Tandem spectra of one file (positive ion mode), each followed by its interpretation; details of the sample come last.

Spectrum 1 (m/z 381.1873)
strong (>30%): 297.145 [C14H21N2O5+ (loss of CH8O4)] 219.134 [C9H19N2O4+] 381.187 [C15H29N2O9+ (precursor)] 118.050 [C4H8NO3+] 345.166 [C15H25N2O7+ (loss of 2 H2O)]
medium (5-30%): 222.098 [C8H16NO6+] 173.129 [C8H17N2O2+] 201.124 [C9H17N2O3+] 327.155 [C15H23N2O6+ (loss of 3 H2O)] 86.097 [C5H12N+]
Call: C15H29N2O9+; most likely C15H28N2O9 as [M+H]+. No structure assigned. Likely class: Carboxylic acids and derivatives. Retention time: 0.6 min.
Candidates for C15H28N2O9 [M+H]+, with the chance of each: CC(C)CC(NC(=O)C(CO)NCC(=O)C(O)C(O)C(O)CO)C(=O)O (in silico), p=10%; none of these, p=90%

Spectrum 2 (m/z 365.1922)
strong (>30%): 281.150 [C14H21N2O4+ (loss of CH8O4)] 229.155 [C11H21N2O3+] 311.160 [C15H23N2O5+ (loss of 3 H2O)]
medium (5-30%): 329.171 [C15H25N2O6+ (loss of 2 H2O)] 122.060 [C7H8NO+] 183.149 [C10H19N2O+] 203.139 [C9H19N2O3+] 347.182 [C15H27N2O7+ (loss of H2O)] 132.102 [C6H14NO2+] 102.055 [C4H8NO2+]
Call: C15H29N2O8+; most likely C15H28N2O8 as [M+H]+. No structure assigned. Likely class: Carboxylic acids and derivatives. Retention time: 0.7 min.

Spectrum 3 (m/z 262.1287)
strong (>30%): 244.118 [C11H18NO5+ (loss of H2O)] 208.097 [C11H14NO3+ (loss of 3 H2O)] 100.076 [C5H10NO+]
medium (5-30%): 226.108 [C11H16NO4+ (loss of 2 H2O)] 112.076 [C6H10NO+] 196.097 [C10H14NO3+ (loss of CH6O3)] 97.028 [C5H5O2+]
weak (<5%): 84.081 [C5H10N+] 164.071 136.075
Call: C11H20NO6+; most likely C11H19NO6 as [M+H]+. No structure assigned. Likely class: Organooxygen compounds. Retention time: 0.6 min.
Candidates for C11H19NO6 [M+H]+, with the chance of each: O=C1CCCCN1CC1(O)OC(CO)C(O)C1O (in silico), p=12%; CC1CCC(=O)N1CC1(O)OCC(O)C(O)C1O, p=7%; O=C1CCCCN1CC1(O)OCC(O)C(O)C1O (in silico), p=5%; O=C1CCCCN1C1OC(CO)C(O)C(O)C1O, p=5%; none of these, p=71%

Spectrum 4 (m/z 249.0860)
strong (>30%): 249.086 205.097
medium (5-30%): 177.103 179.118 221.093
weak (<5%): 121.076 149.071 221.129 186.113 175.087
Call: Not annotated. Retention time: 0.6 min.

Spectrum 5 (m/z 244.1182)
strong (>30%): 244.118 [C11H18NO5+ (precursor)] 208.097 [C11H14NO3+ (loss of 2 H2O)] 100.076 [C5H10NO+] 226.108 [C11H16NO4+ (loss of H2O)]
medium (5-30%): 112.076 [C6H10NO+] 196.097 [C10H14NO3+ (loss of CH4O2)] 97.029 [C5H5O2+]
weak (<5%): 164.071 [C9H10NO2+ (loss of C2H8O3)] 124.076 [C7H10NO+] 84.081 [C5H10N+]
Call: The ion is C11H18NO5+. Likely class: Organooxygen compounds. Retention time: 0.5 min.

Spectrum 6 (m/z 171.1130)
strong (>30%): 129.102 [C6H13N2O+ (loss of C2H2O)]
medium (5-30%): 84.081 [C5H10N+ (loss of C3H5NO2)] 153.018 81.034 [C5H5O+ (loss of C3H10N2O)] 125.023 171.113 [C8H15N2O2+ (precursor)] 88.953
weak (<5%): 153.102 [C8H13N2O+ (loss of H2O)] 115.039 148.018
Call: C8H15N2O2+; most likely C8H14N2O2 as [M+H]+. No structure assigned. Retention time: 0.7 min.
Candidates, with the chance of each: N-(2-oxoazepan-3-yl)acetamide, CC(=O)NC1CCCCNC1=O as [M+H]+, p=35%; N-[(3R)-1-methyl-2-oxopiperidin-3-yl]acetamide, CC(=O)NC1CCCN(C)C1=O as [M+H]+, p=13%; N-alpha-acetyllysine, CC(=O)NC(CCCCN)C(=O)O as [M+H-H2O]+, p=7%; none of these, p=45%

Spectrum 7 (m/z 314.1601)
strong (>30%): 314.160 [C15H24NO6+ (precursor)]
medium (5-30%): 296.150 [C15H22NO5+ (loss of H2O)] 224.128 [C12H18NO3+ (loss of C3H6O3)] 206.118 [C12H16NO2+]
weak (<5%): 272.149 [C13H22NO5+ (loss of C2H2O)] 278.140 [C15H20NO4+ (loss of 2 H2O)] 204.102 [C12H14NO2+] 182.118 [C10H16NO2+] 164.107 296.081
Call: C15H24NO6+; most likely C15H23NO6 as [M+H]+. No structure assigned. Retention time: 0.6 min.

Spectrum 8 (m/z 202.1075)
strong (>30%): 185.081 [C9H13O4+ (loss of NH3)] 139.075 [C8H11O2+ (loss of CH5NO2)] 202.107 [C9H16NO4+ (precursor)] 167.071 [C9H11O3+ (loss of H2O + NH3)]
medium (5-30%): 121.065 [C8H9O+ (loss of CH7NO3)] 156.102 [C8H14NO2+ (loss of CH2O2)] 142.087 184.097 [C9H14NO3+ (loss of H2O)] 93.070 [C7H9+] 149.060 [C9H9O2+ (loss of 2 H2O + NH3)]
Call: The ion is C9H16NO4+. Retention time: 0.8 min.

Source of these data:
Source: Bacillus subtilis
MS platform: Q Exactive
Dataset: Bacillus-Fungus interaction IV
Keywords: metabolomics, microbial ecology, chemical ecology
